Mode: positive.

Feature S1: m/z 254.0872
219.050 | 100 C8H11O7+ loss of H2O + NH3 / 159.029 | 58 C6H7O5+ loss of C2H9NO3 / 103.040 | 19 C4H7O3+ loss of C4H9NO5 / 75.045 | 17 C3H7O2+ loss of C5H9NO6 / 98.985 | 8 / 61.029 | 8 C2H5O2+ loss of C6H11NO6 / 71.013 | 8 C3H3O2+ loss of C5H13NO6 / 131.034 | 8 C5H7O4+ loss of C3H9NO4 / 87.044 | 5 C4H7O2+ loss of C4H9NO6 / 187.024 | 4
89.024 | 4 / 94.100 | 3
Result: Likely formula C8H12O8 ([M+NH4]+, ion C8H16NO8+). Confidence 0.99. Collision energy 27.5.
Chance of each structure for C8H12O8 [M+NH4]+: COC(=O)C(O)C(O)(C(=O)OC)C(=O)OC (in silico), p=0.13; COC(=O)C(O)C(O)(CC(=O)O)C(=O)OC, p=0.09; not listed, p=0.78

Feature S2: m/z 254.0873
219.050 | 100 C8H11O7+ loss of H2O + NH3 / 159.029 | 64 C6H7O5+ loss of C2H9NO3 / 103.039 | 23 C4H7O3+ loss of C4H9NO5 / 75.045 | 20 C3H7O2+ loss of C5H9NO6 / 69.090 | 14 / 98.985 | 12 / 71.050 | 11 C4H7O+ loss of C4H9NO7 / 69.086 | 10 / 120.081 | 10 / 71.014 | 9 C3H3O2+ loss of C5H13NO6
131.034 | 9 C5H7O4+ loss of C3H9NO4 / 208.133 | 8 / 61.029 | 8 C2H5O2+ loss of C6H11NO6 / 87.045 | 6 C4H7O2+ loss of C4H9NO6 / 121.085 | 5 / 187.024 | 5 C7H7O6+ loss of CH9NO2 / 219.072 | 5 / 252.212 | 3
Result: Likely formula C8H12O8 ([M+NH4]+, ion C8H16NO8+). Confidence 0.96. Collision energy 27.5.
Chance of each structure for C8H12O8 [M+NH4]+: COC(=O)C(O)C(O)(C(=O)OC)C(=O)OC (in silico), p=0.13; COC(=O)C(O)C(O)(CC(=O)O)C(=O)OC, p=0.09; not listed, p=0.78

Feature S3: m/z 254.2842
254.284 | 100 precursor / 69.071 | 17 C5H9+ loss of C12H27N / 55.055 | 14 C4H7+ loss of C13H29N / 58.066 | 12 C3H8N+ loss of C14H28 / 83.086 | 11 C6H11+ loss of C11H25N / 97.102 | 7 C7H13+ loss of C10H23N / 57.071 | 5 C4H9+ loss of C13H27N / 98.985 | 4 / 91.055 | 4 / 71.086 | 2 C5H11+ loss of C12H25N
184.206 | 2 C12H26N+ loss of C5H10 / 111.117 | 2 C8H15+ loss of C9H21N / 85.102 | 1 C6H13+ loss of C11H23N / 209.118 | 1 / 72.081 | 1 C4H10N+ loss of C13H26 / 53.039 | 1
Result: Likely formula C17H35N ([M+H]+, ion C17H36N+). Class: Organonitrogen compounds. Confidence 0.91. Collision energy 27.5.

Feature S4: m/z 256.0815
60.045 | 100 C2H6NO+ loss of C9H8O5 / 124.040 | 36 C6H6NO2+ loss of C5H8O4 / 137.060 | 9 C8H9O2+ loss of C3H5NO4 / 90.056 | 6 C3H8NO2+ loss of C8H6O4 / 177.055 | 5 C10H9O3+ loss of CH5NO3 / 72.045 | 3 / 155.082 | 2
Result: Likely formula C11H13NO6 ([M+H]+, ion C11H14NO6+). Confidence 0.94. Collision energy 27.5.
Chance of each structure for C11H13NO6 [M+H]+: ribosylnicotinic acid, O=C([O-])c1ccc[n+](C2OC(CO)C(O)C2O)c1, p=0.44; O=C([O-])c1ccc[n+](C2OCC(O)C(O)C2O)c1, p=0.09; not listed, p=0.47

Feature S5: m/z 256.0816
124.040 | 100 C6H6NO2+ loss of C5H8O4 / 60.045 | 67 C2H6NO+ loss of C9H8O5 / 137.060 | 7 C8H9O2+ loss of C3H5NO4 / 90.056 | 5 C3H8NO2+ loss of C8H6O4 / 57.034 | 4 C3H5O+ loss of C8H9NO5 / 85.029 | 4 / 177.055 | 4 / 73.029 | 4 / 133.050 | 3 / 55.019 | 2
69.034 | 2 / 115.039 | 2
Result: Likely formula C11H13NO6 ([M+H]+, ion C11H14NO6+). Confidence 0.94. Collision energy 27.5.
Chance of each structure for C11H13NO6 [M+H]+: ribosylnicotinic acid, O=C([O-])c1ccc[n+](C2OC(CO)C(O)C2O)c1, p=0.44; O=C([O-])c1ccc[n+](C2OCC(O)C(O)C2O)c1, p=0.09; not listed, p=0.47

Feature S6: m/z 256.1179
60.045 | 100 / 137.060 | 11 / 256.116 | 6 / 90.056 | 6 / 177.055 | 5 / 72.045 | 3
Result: Unassigned. Collision energy 27.5.

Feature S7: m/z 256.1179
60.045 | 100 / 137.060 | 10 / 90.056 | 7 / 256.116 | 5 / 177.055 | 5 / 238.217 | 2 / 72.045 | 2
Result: Unassigned. Collision energy 27.5.

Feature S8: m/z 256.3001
256.300 | 100 precursor / 60.082 | 26 C3H10N+ loss of C14H28 / 57.071 | 6 C4H9+ loss of C13H29N / 71.086 | 3 C5H11+ loss of C12H27N / 58.066 | 2 C3H8N+ loss of C14H30 / 85.102 | 1 C6H13+ loss of C11H25N / 98.976 | 1
Result: [M]+ of C17H38N: Trimethyltetradecylammonium, CCCCCCCCCCCCCC[N+](C)(C)C, or an isomer much like it. Class: Organonitrogen compounds. Confidence 0.94. Collision energy 27.5.
Chance of each structure for C17H38N [M]+: Trimethyltetradecylammonium, CCCCCCCCCCCCCC[N+](C)(C)C, p=0.94; not listed, p=0.06

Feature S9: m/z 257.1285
257.129 | 100 precursor / 229.133 | 56 C14H17N2O+ loss of CO / 242.105 | 43 C14H14N2O2+• / 229.098 | 28 C13H13N2O2+ loss of C2H4 / 228.089 | 26 / 241.097 | 22 C14H13N2O2+ loss of CH4 / 200.094 | 19 C12H12N2O+• / 201.139 | 16 C13H17N2+ loss of C2O2 / 212.107 | 15 C14H14NO+ loss of CH3NO / 213.101 | 12
186.115 | 12 C12H14N2+• / 213.066 | 11 C12H9N2O2+ loss of C3H8 / 227.082 | 11 C13H11N2O2+ loss of C2H6 / 214.109 | 10 / 184.112 | 9 C13H14N+ loss of C2H3NO2 / 197.084 | 9 C13H11NO+• / 199.086 | 8 / 98.976 | 7
Result: Ion formula C15H17N2O2+; adduct and structure open. Confidence 1.00. Collision energy 27.5.

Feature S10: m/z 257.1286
257.129 | 100 precursor / 229.133 | 62 C14H17N2O+ loss of CO / 229.098 | 21 C13H13N2O2+ loss of C2H4 / 201.139 | 16 C13H17N2+ loss of C2O2 / 212.107 | 14 C14H14NO+ loss of CH3NO / 186.115 | 12 C12H14N2+• / 242.105 | 12 C14H14N2O2+• / 228.089 | 11 C13H12N2O2+• / 200.094 | 11 C12H12N2O+• / 214.108 | 10
241.097 | 10 C14H13N2O2+ loss of CH4 / 227.081 | 9 C13H11N2O2+ loss of C2H6 / 213.101 | 9 / 213.066 | 8 C12H9N2O2+ loss of C3H8 / 197.084 | 8 C13H11NO+• / 184.112 | 8 C13H14N+ loss of C2H3NO2 / 92.050 | 7 C6H6N+ loss of C9H11NO2 / 199.085 | 7
Result: Ion formula C15H17N2O2+; adduct and structure open. Confidence 1.00. Collision energy 27.5.

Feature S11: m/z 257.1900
257.190 | 100 precursor / 145.101 | 73 C11H13+ loss of C7H12O / 229.195 | 41 C17H25+ loss of CO / 131.086 | 37 C10H11+ loss of C8H14O / 67.055 | 24 C5H7+ loss of C13H18O / 117.070 | 24 C9H9+ loss of C9H16O / 105.070 | 21 C8H9+ loss of C10H16O / 91.055 | 20 C7H7+ loss of C11H18O / 159.117 | 19 C12H15+ loss of C6H10O / 119.086 | 18 C9H11+ loss of C9H14O
171.117 | 18 C13H15+ loss of C5H10O / 95.086 | 16 C7H11+ loss of C11H14O / 239.179 | 16 C18H23+ loss of H2O / 187.112 | 14 C13H15O+ loss of C5H10 / 143.086 | 14 C11H11+ loss of C7H14O / 81.071 | 14 C6H9+ loss of C12H16O / 55.055 | 13 C4H7+ / 157.101 | 13 C12H13+ loss of C6H12O
Result: Ion formula C18H25O+; adduct and structure open. Confidence 1.00. Collision energy 27.5.

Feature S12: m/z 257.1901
257.190 | 100 precursor / 145.101 | 71 C11H13+ loss of C7H12O / 131.086 | 53 C10H11+ loss of C8H14O / 239.179 | 30 C18H23+ loss of H2O / 117.070 | 27 C9H9+ loss of C9H16O / 159.117 | 24 C12H15+ loss of C6H10O / 67.055 | 23 C5H7+ loss of C13H18O / 91.055 | 20 C7H7+ loss of C11H18O / 157.101 | 20 C12H13+ loss of C6H12O / 171.117 | 19 C13H15+ loss of C5H10O
143.086 | 18 C11H11+ loss of C7H14O / 105.070 | 17 C8H9+ loss of C10H16O / 81.071 | 15 C6H9+ loss of C12H16O / 129.070 | 15 C10H9+ loss of C8H16O / 183.117 | 15 C14H15+ loss of C4H10O / 169.101 | 15 C13H13+ loss of C5H12O / 79.055 | 13 C6H7+ loss of C12H18O / 95.086 | 13 C7H11+ loss of C11H14O
Result: Ion formula C18H25O+; adduct and structure open. Confidence 1.00. Collision energy 27.5.

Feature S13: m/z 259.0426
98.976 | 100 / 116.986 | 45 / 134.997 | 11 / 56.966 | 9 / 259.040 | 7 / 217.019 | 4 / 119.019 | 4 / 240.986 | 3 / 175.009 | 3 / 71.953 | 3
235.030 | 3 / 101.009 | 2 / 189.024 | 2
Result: No annotation. Collision energy 27.5.

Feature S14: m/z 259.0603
213.055 | 100 C13H9O3+ loss of CH2O2 / 231.065 | 54 C13H11O4+ loss of CO / 135.044 | 34 C8H7O2+ loss of C6H4O3 / 161.060 | 26 C10H9O2+ loss of C4H2O3 / 185.060 | 18 C12H9O2+ loss of C2H2O3 / 259.061 | 17 precursor / 157.065 | 15 C11H9O+ loss of C3H2O4 / 98.976 | 15 / 189.055 | 14 C11H9O3+ loss of C3H2O2 / 129.070 | 13 C10H9+ loss of C4H2O5
141.070 | 13 C11H9+ loss of C3H2O5 / 115.055 | 11 C9H7+ loss of C5H4O5 / 215.070 | 11 C13H11O3+ loss of CO2 / 217.050 | 11 C12H9O4+ loss of C2H2O / 200.047 | 10 C12H8O3+• / 163.039 | 9 C9H7O3+ loss of C5H4O2 / 241.050 | 9 C14H9O4+ loss of H2O / 116.986 | 8
Result: Likely formula C14H10O5 ([M+H]+, ion C14H11O5+). Confidence 0.85. Collision energy 27.5.

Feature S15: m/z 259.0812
97.029 | 100 C5H5O2+ loss of C6H10O5 / 69.034 | 71 C4H5O+ loss of C7H10O6 / 85.029 | 14 C4H5O2+ loss of C7H10O5 / 127.039 | 14 C6H7O3+ loss of C5H8O4 / 81.034 | 10 C5H5O+ loss of C6H10O6 / 109.029 | 6 C6H5O2+ loss of C5H10O5 / 99.045 | 5 C5H7O2+ loss of C6H8O5 / 57.034 | 5 C3H5O+ / 71.050 | 4 / 73.029 | 3
115.039 | 3 / 145.050 | 3 / 53.040 | 3 / 55.019 | 3 / 193.050 | 3 / 259.081 | 2 precursor / 61.029 | 2 / 83.050 | 2
Result: Ion formula C11H15O7+; adduct and structure open. Confidence 1.00. Collision energy 27.5.

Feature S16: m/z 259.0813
97.029 | 100 C5H5O2+ loss of C6H10O5 / 69.034 | 71 C4H5O+ loss of C7H10O6 / 127.039 | 14 C6H7O3+ loss of C5H8O4 / 85.029 | 14 C4H5O2+ loss of C7H10O5 / 81.034 | 9 C5H5O+ loss of C6H10O6 / 109.029 | 7 C6H5O2+ loss of C5H10O5 / 84.081 | 5 / 57.034 | 5 C3H5O+ / 99.045 | 5 C5H7O2+ loss of C6H8O5 / 73.029 | 4
145.049 | 4 / 95.086 | 3 / 115.039 | 3 / 193.050 | 3 / 71.050 | 2 / 55.019 | 2 / 83.050 | 2 / 79.055 | 2
Result: Ion formula C11H15O7+; adduct and structure open. Confidence 1.00. Collision energy 27.5.

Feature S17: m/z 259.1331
128.062 | 100 C10H8+• / 199.112 | 85 C14H15O+ loss of C2H4O2 / 163.039 | 70 C9H7O3+ loss of C7H12 / 91.055 | 54 C7H7+ loss of C9H12O3 / 171.081 | 45 C12H11O+ loss of C4H8O2 / 143.086 | 42 C11H11+ loss of C5H8O3 / 129.070 | 40 C10H9+ loss of C6H10O3 / 259.132 | 38 precursor / 115.055 | 37 C9H7+ loss of C7H12O3 / 145.065 | 35 C10H9O+ loss of C6H10O2
67.055 | 34 C5H7+ loss of C11H12O3 / 105.070 | 34 C8H9+ loss of C8H10O3 / 79.055 | 31 C6H7+ loss of C10H12O3 / 141.070 | 30 C11H9+ loss of C5H10O3 / 69.071 | 25 C5H9+ loss of C11H10O3 / 135.044 | 22 C8H7O2+ loss of C8H12O / 97.065 | 21 C6H9O+ loss of C10H10O2 / 165.070 | 21 C13H9+ loss of C3H10O3
Result: Ion formula C16H19O3+; adduct and structure open. Confidence 1.00. Collision energy 27.5.

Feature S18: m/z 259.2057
259.206 | 100 precursor / 105.070 | 79 C8H9+ loss of C10H18O / 241.195 | 37 C18H25+ loss of H2O / 91.055 | 35 C7H7+ loss of C11H20O / 161.133 | 34 C12H17+ loss of C6H10O / 145.101 | 32 C11H13+ loss of C7H14O / 147.117 | 28 C11H15+ loss of C7H12O / 143.086 | 27 C11H11+ loss of C7H16O / 117.070 | 26 C9H9+ loss of C9H18O / 131.086 | 23 C10H11+ loss of C8H16O
67.055 | 22 C5H7+ loss of C13H20O / 81.071 | 21 C6H9+ loss of C12H18O / 173.133 | 19 C13H17+ loss of C5H10O / 129.070 | 19 C10H9+ loss of C8H18O / 79.055 | 18 C6H7+ loss of C12H20O / 119.086 | 18 C9H11+ loss of C9H16O / 185.133 | 18 C14H17+ loss of C4H10O / 171.117 | 18 C13H15+ loss of C5H12O
Result: Ion formula C18H27O+; adduct and structure open. Class: Fatty Acyls. Confidence 1.00. Collision energy 27.5.

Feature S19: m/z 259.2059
259.206 | 100 precursor / 175.148 | 55 C13H19+ loss of C5H8O / 119.086 | 27 C9H11+ loss of C9H16O / 201.164 | 20 C15H21+ loss of C3H6O / 159.117 | 19 C12H15+ loss of C6H12O / 69.071 | 18 C5H9+ loss of C13H18O / 145.101 | 18 C11H13+ loss of C7H14O / 133.101 | 18 C10H13+ loss of C8H14O / 123.117 | 17 C9H15+ loss of C9H12O / 161.133 | 17 C12H17+ loss of C6H10O
105.070 | 15 C8H9+ loss of C10H18O / 241.195 | 15 C18H25+ loss of H2O / 85.065 | 15 C5H9O+ loss of C13H18 / 185.133 | 12 C14H17+ loss of C4H10O / 71.050 | 12 C4H7O+ loss of C14H20 / 95.086 | 11 C7H11+ loss of C11H16O / 109.102 | 11 C8H13+ loss of C10H14O / 81.070 | 11 C6H9+ loss of C12H18O
Result: Ion formula C18H27O+; adduct and structure open. Class: Prenol lipids. Confidence 1.00. Collision energy 27.5.

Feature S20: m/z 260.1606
86.097 | 100 C5H12N+ loss of C6H10N2O4 / 84.045 | 63 C4H6NO+ loss of C7H16N2O3 / 84.081 | 56 C5H10N+ loss of C6H12N2O4 / 242.150 | 52 C11H20N3O3+ loss of H2O / 83.061 | 48 C4H7N2+ loss of C7H15NO4 / 197.129 | 28 C10H17N2O2+ loss of CH5NO2 / 132.102 | 28 C6H14NO2+ loss of C5H8N2O2 / 243.134 | 25 C11H19N2O4+ loss of NH3 / 157.134 | 10 C8H17N2O+ loss of C3H5NO3 / 129.102 | 9 C6H13N2O+ loss of C5H9NO3
147.113 | 9 C6H15N2O2+ loss of C5H7NO2 / 196.145 | 8 C10H18N3O+ loss of CH2O2 + H2O / 98.976 | 8 / 101.071 | 6 C4H9N2O+ loss of C7H13NO3 / 56.050 | 6 C3H6N+ / 129.066 | 5 C5H9N2O2+ loss of C6H13NO2 / 130.087 | 5 C6H12NO2+ loss of C5H10N2O2 / 116.986 | 5
Result: Likely formula C11H21N3O4 ([M+H]+, ion C11H22N3O4+). Class: Carboxylic acids and derivatives. Confidence 0.97. Collision energy 27.5.
Chance of each structure for C11H21N3O4 [M+H]+: Gln-Ile, CCC(C)C(NC(=O)C(N)CCC(N)=O)C(=O)O, p=0.13; Gln-Leu, CC(C)CC(NC(=O)C(N)CCC(N)=O)C(=O)O, p=0.04; not listed, p=0.83

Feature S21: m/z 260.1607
84.081 | 100 C5H10N+ loss of C6H12N2O4 / 86.097 | 98 C5H12N+ loss of C6H10N2O4 / 84.045 | 72 C4H6NO+ loss of C7H16N2O3 / 83.061 | 55 C4H7N2+ loss of C7H15NO4 / 242.150 | 53 C11H20N3O3+ loss of H2O / 98.976 | 35 / 197.129 | 30 C10H17N2O2+ loss of CH5NO2 / 132.102 | 25 C6H14NO2+ loss of C5H8N2O2 / 116.986 | 24 / 243.134 | 23 C11H19N2O4+ loss of NH3
129.102 | 17 C6H13N2O+ loss of C5H9NO3 / 147.113 | 14 C6H15N2O2+ loss of C5H7NO2 / 134.997 | 10 / 56.966 | 9 / 56.050 | 9 C3H6N+ / 130.086 | 9 C6H12NO2+ loss of C5H10N2O2 / 196.145 | 8 C10H18N3O+ loss of CH2O2 + H2O / 157.134 | 7 C8H17N2O+ loss of C3H5NO3
Result: Likely formula C11H21N3O4 ([M+H]+, ion C11H22N3O4+). Class: Carboxylic acids and derivatives. Confidence 0.96. Collision energy 27.5.
Chance of each structure for C11H21N3O4 [M+H]+: Gln-Ile, CCC(C)C(NC(=O)C(N)CCC(N)=O)C(=O)O, p=0.15; Gln-Leu, CC(C)CC(NC(=O)C(N)CCC(N)=O)C(=O)O, p=0.04; not listed, p=0.81

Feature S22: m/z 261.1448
84.045 | 100 C4H6NO+ loss of C7H15NO4 / 86.097 | 92 C5H12N+ loss of C6H9NO5 / 197.129 | 52 C10H17N2O2+ loss of CH2O2 + H2O / 132.102 | 44 C6H14NO2+ loss of C5H7NO3 / 243.134 | 39 C11H19N2O4+ loss of H2O / 98.976 | 15 / 102.055 | 11 C4H8NO2+ loss of C7H13NO3 / 84.081 | 9 C5H10N+ loss of C6H11NO5 / 116.986 | 9 / 56.966 | 7
151.039 | 7 C8H7O3+ loss of C3H14N2O2 / 56.050 | 7 C3H6N+ / 134.997 | 6 / 120.979 | 5 / 225.123 | 4 C11H17N2O3+ loss of 2 H2O / 123.044 | 4 C7H7O2+ loss of C4H14N2O3 / 102.969 | 4 / 85.029 | 4
Result: Likely formula C11H20N2O5 ([M+H]+, ion C11H21N2O5+). Class: Carboxylic acids and derivatives. Confidence 0.95. Collision energy 27.5.
Chance of each structure for C11H20N2O5 [M+H]+: glutamylisoleucine, CCC(C)C(NC(=O)C(N)CCC(=O)O)C(=O)O, p=0.43; Glu-Leu, CC(C)CC(NC(=O)C(N)CCC(=O)O)C(=O)O, p=0.03; gamma-Glu-Ile, CCC(C)C(NC(=O)CCC(N)C(=O)O)C(=O)O, p=0.03; not listed, p=0.51

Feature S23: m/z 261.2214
261.221 | 100 precursor / 93.070 | 79 C7H9+ loss of C11H20O / 79.055 | 59 C6H7+ loss of C12H22O / 107.086 | 51 C8H11+ loss of C10H18O / 81.071 | 46 C6H9+ loss of C12H20O / 121.101 | 43 C9H13+ loss of C9H16O / 67.055 | 43 C5H7+ loss of C13H22O / 95.086 | 37 C7H11+ loss of C11H18O / 135.117 | 35 C10H15+ loss of C8H14O / 91.055 | 32 C7H7+ loss of C11H22O
243.211 | 26 C18H27+ loss of H2O / 149.133 | 26 C11H17+ loss of C7H12O / 105.070 | 22 C8H9+ loss of C10H20O / 163.148 | 18 C12H19+ loss of C6H10O / 145.101 | 17 C11H13+ loss of C7H16O / 119.086 | 15 C9H11+ loss of C9H18O / 131.086 | 15 C10H11+ loss of C8H18O / 133.101 | 15 C10H13+ loss of C8H16O
Result: Ion formula C18H29O+; adduct and structure open. Confidence 1.00. Collision energy 27.5.

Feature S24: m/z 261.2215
261.221 | 100 precursor / 93.070 | 79 C7H9+ loss of C11H20O / 79.055 | 62 C6H7+ loss of C12H22O / 107.086 | 48 C8H11+ loss of C10H18O / 81.071 | 47 C6H9+ loss of C12H20O / 67.055 | 42 C5H7+ loss of C13H22O / 121.101 | 39 C9H13+ loss of C9H16O / 95.086 | 36 C7H11+ loss of C11H18O / 135.117 | 35 C10H15+ loss of C8H14O / 91.055 | 33 C7H7+ loss of C11H22O
243.211 | 27 C18H27+ loss of H2O / 149.133 | 25 C11H17+ loss of C7H12O / 105.070 | 20 C8H9+ loss of C10H20O / 119.086 | 16 C9H11+ loss of C9H18O / 131.086 | 16 C10H11+ loss of C8H18O / 163.148 | 16 C12H19+ loss of C6H10O / 145.101 | 14 C11H13+ loss of C7H16O / 55.055 | 14 C4H7+
Result: Ion formula C18H29O+; adduct and structure open. Confidence 1.00. Collision energy 27.5.

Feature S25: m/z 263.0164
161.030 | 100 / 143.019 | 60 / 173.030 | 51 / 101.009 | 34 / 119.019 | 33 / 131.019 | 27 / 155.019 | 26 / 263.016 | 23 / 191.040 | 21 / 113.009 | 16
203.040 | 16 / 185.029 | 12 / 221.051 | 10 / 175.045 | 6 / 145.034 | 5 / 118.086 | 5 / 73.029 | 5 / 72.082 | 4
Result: No confident match or formula. Collision energy 27.5.

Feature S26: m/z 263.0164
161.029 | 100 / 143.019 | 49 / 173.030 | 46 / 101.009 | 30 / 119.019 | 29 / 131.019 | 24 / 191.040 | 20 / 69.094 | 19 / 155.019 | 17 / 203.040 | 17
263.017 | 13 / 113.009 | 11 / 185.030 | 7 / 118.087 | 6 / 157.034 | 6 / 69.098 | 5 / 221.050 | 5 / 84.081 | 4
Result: Unknown. Collision energy 27.5.

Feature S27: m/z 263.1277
135.081 | 100 C9H11O+ loss of C6H8O3 / 245.117 | 50 C15H17O3+ loss of H2O / 203.107 | 38 C13H15O2+ loss of C2H4O2 / 187.112 | 29 C13H15O+ loss of C2H4O3 / 215.107 | 22 / 217.122 | 22 C14H17O2+ loss of CH2O2 / 199.112 | 22 C14H15O+ loss of CH2O2 + H2O / 263.128 | 19 precursor / 227.107 | 16 C15H15O2+ loss of 2 H2O / 107.086 | 15 C8H11+ loss of C7H8O4
233.117 | 15 / 97.065 | 14 C6H9O+ loss of C9H10O3 / 91.055 | 12 C7H7+ loss of C8H12O4 / 105.070 | 11 C8H9+ loss of C7H10O4 / 119.086 | 11 C9H11+ loss of C6H8O4 / 159.117 | 11 C12H15+ loss of C3H4O4 / 173.096 | 11 C12H13O+ loss of C3H6O3 / 69.034 | 10 C4H5O+ loss of C11H14O3
Result: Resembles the [M+H]+ spectrum of Rupestonic acid (C=C(C(=O)O)C1CCC(C)C2CC(=O)C(C)=C2C1, m/z 249.1485); the precursor differs by +O -H2. So [M+H]+ of C15H18O4. The formula is firmer than the structure. Collision energy 27.5.

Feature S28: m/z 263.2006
189.164 | 100 C14H21+ loss of C3H6O2 / 119.086 | 39 C9H11+ loss of C8H16O2 / 147.117 | 22 C11H15+ loss of C6H12O2 / 133.101 | 19 C10H13+ loss of C7H14O2 / 105.070 | 18 C8H9+ loss of C9H18O2 / 263.202 | 18 precursor / 107.086 | 16 C8H11+ loss of C9H16O2 / 135.117 | 14 C10H15+ loss of C7H12O2 / 95.086 | 13 C7H11+ loss of C10H16O2 / 231.174 | 12 C16H23O+ loss of CH4O
203.179 | 11 C15H23+ loss of C2H4O2 / 121.101 | 9 C9H13+ loss of C8H14O2 / 93.070 | 8 C7H9+ loss of C10H18O2 / 81.070 | 7 C6H9+ loss of C11H18O2 / 109.102 | 7 C8H13+ loss of C9H14O2 / 69.071 | 5 C5H9+ loss of C12H18O2 / 187.148 | 5 C14H19+ loss of C3H8O2 / 91.055 | 5 C7H7+ loss of C10H20O2
Result: Ion formula C17H27O2+; adduct and structure open. Confidence 1.00. Collision energy 27.5.

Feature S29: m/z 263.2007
95.086 | 100 C7H11+ loss of C10H16O2 / 67.055 | 31 C5H7+ loss of C12H20O2 / 159.102 | 19 / 81.071 | 18 C6H9+ loss of C11H18O2 / 263.201 | 16 precursor / 79.055 | 14 C6H7+ loss of C11H20O2 / 93.071 | 11 C7H9+ loss of C10H18O2 / 107.086 | 10 C8H11+ loss of C9H16O2 / 55.055 | 9 C4H7+ / 105.070 | 9 C8H9+ loss of C9H18O2
69.067 | 8 / 69.071 | 8 C5H9+ loss of C12H18O2 / 109.102 | 7 C8H13+ loss of C9H14O2 / 91.055 | 7 C7H7+ loss of C10H20O2 / 133.101 | 6 C10H13+ loss of C7H14O2 / 119.086 | 6 C9H11+ loss of C8H16O2 / 104.993 | 6 / 141.091 | 5 C8H13O2+ loss of C9H14
Result: Ion formula C17H27O2+; adduct and structure open. Class: Fatty Acyls. Confidence 1.00. Collision energy 27.5.

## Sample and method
Species named by the depositors: Platycodon grandiflorus
MS platform: Q Exactive
Dataset: Reference metabolome of Platycodon grandiflorus, several tissues, redundant spectra removed
